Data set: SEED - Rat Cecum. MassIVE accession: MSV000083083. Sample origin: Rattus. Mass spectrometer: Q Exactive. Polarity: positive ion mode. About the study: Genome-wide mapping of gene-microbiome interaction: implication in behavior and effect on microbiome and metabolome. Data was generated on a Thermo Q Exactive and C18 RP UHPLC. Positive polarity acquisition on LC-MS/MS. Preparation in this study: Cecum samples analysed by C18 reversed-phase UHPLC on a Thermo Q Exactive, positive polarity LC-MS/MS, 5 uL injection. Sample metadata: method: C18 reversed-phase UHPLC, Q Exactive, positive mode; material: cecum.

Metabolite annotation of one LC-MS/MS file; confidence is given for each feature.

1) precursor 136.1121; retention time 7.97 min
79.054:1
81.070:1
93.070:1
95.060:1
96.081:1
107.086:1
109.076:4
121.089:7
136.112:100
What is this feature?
The ion is C9H14N+. (p = 0.99)

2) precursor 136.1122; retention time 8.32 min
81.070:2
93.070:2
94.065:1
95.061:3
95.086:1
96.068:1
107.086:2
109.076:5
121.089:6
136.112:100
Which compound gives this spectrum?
The ion is C9H14N+. (p = 1.00)

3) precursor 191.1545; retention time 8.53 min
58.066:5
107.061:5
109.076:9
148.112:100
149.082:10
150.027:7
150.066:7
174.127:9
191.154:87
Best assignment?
Peaks explained: 174.127 C12H16N+, 148.112 C10H14N+, 109.076 C6H9N2+. Likely formula C12H18N2 ([M+H]+, ion C12H19N2+). (p = 0.85)

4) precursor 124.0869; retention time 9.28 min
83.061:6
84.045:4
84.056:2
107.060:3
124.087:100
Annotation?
The ion is C6H10N3+. (p = 1.00)

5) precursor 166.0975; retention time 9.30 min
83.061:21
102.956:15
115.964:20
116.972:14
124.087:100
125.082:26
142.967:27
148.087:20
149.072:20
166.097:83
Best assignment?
Likely formula C8H11N3O ([M+H]+, ion C8H12N3O+). (p = 0.95)
